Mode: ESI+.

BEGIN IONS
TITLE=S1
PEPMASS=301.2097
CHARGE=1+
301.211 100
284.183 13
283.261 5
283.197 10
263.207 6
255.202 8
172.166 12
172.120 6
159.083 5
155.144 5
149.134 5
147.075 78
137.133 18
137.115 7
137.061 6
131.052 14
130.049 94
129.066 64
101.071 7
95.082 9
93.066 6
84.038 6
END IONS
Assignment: C15H29N2O4+; most likely C15H28N2O4 as [M+H]+. No structure assigned. RT = 244 s.
Peak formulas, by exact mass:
93.066 = C2H9N2O2+
101.071 = C4H9N2O+
129.066 = C5H9N2O2+
130.049 = C5H8NO3+
137.061 = C8H9O2+
137.133 = C10H17+
147.075 = C5H11N2O3+
149.134 = C11H17+
155.144 = C10H19O+
284.183 = C15H26NO4+ (loss of NH3)
301.211 = precursor
Structure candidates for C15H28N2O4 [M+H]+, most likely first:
Gln-C10:0, CCCCCCCCCC(=O)NC(CCC(N)=O)C(=O)O, p=0.30
other, p=0.70

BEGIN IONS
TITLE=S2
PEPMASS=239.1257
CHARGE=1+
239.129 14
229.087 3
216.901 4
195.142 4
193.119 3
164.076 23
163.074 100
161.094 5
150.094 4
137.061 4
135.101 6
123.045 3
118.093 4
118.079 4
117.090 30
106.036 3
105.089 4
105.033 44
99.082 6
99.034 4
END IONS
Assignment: C13H19O4+; most likely C13H18O4 as [M+H]+. No structure assigned. RT = 247 s.
Peak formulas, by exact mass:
99.082 = C6H11O+
105.033 = C7H5O+
117.090 = C6H13O2+
135.101 = C6H15O3+
137.061 = C8H9O2+
161.094 = C11H13O+ (loss of C2H6O3)
163.074 = C10H11O2+ (loss of C3H8O2)
239.129 = precursor
Structure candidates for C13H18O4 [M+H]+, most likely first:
1-(2-hydroxypropoxy)propan-2-yl benzoate, CC(O)COCC(C)OC(=O)c1ccccc1, p=0.30
3-(3-hydroxypropoxy)propyl benzoate, O=C(OCCCOCCCO)c1ccccc1, p=0.12
2-(2-hydroxypropoxy)propyl benzoate, CC(O)COC(C)COC(=O)c1ccccc1, p=0.06
1-(1-hydroxypropan-2-yloxy)propan-2-yl benzoate, CC(CO)OCC(C)OC(=O)c1ccccc1, p=0.06
2-(1-hydroxypropan-2-yloxy)propyl benzoate, CC(CO)OC(C)COC(=O)c1ccccc1, p=0.03
other, p=0.43

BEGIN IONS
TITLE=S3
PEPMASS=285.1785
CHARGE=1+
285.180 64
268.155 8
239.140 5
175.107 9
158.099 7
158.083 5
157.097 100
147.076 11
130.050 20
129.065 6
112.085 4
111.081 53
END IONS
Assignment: C14H25N2O4+; most likely C14H24N2O4 as [M+H]+. No structure assigned. RT = 213 s.
Peak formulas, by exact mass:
111.081 = C7H11O+
129.065 = C5H9N2O2+
130.050 = C5H8NO3+
147.076 = C5H11N2O3+
157.097 = C7H13N2O2+
158.083 = C7H12NO3+
175.107 = C7H15N2O3+
239.140 = C12H19N2O3+ (loss of C2H6O)
268.155 = C14H22NO4+ (loss of NH3)
285.180 = precursor

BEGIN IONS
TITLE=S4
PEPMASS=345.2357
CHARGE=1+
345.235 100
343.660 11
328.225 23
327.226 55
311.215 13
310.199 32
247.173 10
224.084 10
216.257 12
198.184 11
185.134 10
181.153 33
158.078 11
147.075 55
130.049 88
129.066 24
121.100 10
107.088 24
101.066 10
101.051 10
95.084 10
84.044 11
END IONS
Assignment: C17H33N2O5+; most likely C17H32N2O5 as [M+H]+. No structure assigned. RT = 255 s.
Peak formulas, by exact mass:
84.044 = C4H6NO+
95.084 = C7H11+
121.100 = C9H13+
129.066 = C5H9N2O2+
130.049 = C5H8NO3+
147.075 = C5H11N2O3+
185.134 = C14H17+
198.184 = C12H24NO+
310.199 = C17H28NO4+ (loss of H2O + NH3)
327.226 = C17H31N2O4+ (loss of H2O)
345.235 = precursor

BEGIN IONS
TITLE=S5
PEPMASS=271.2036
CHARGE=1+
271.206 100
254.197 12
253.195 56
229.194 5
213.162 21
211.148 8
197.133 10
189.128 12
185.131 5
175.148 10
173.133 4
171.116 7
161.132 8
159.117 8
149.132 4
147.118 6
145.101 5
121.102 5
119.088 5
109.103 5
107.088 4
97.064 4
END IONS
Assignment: Composition C19H27O+; not identified further. Class: Steroids and steroid derivatives. RT = 237 s.
Peak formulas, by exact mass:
97.064 = C6H9O+
109.103 = C8H13+
121.102 = C9H13+
145.101 = C11H13+
147.118 = C11H15+
149.132 = C11H17+
159.117 = C12H15+
161.132 = C12H17+
171.116 = C13H15+
173.133 = C13H17+ (loss of C6H10O)
175.148 = C13H19+ (loss of C6H8O)
185.131 = C14H17+ (loss of C5H10O)
189.128 = C13H17O+ (loss of C6H10)
197.133 = C15H17+ (loss of C4H10O)
211.148 = C16H19+ (loss of C3H8O)
213.162 = C16H21+ (loss of C3H6O)
229.194 = C17H25+ (loss of C2H2O)
253.195 = C19H25+ (loss of H2O)
271.206 = precursor

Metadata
Species: Homo sapiens
Acquired on: maXis
Time: Week 3
Clinical group: healthy
Material: skin swab, armpit
Method: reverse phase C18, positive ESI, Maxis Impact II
Data set: Lululemon clothes study
Keywords: clothes, beauty
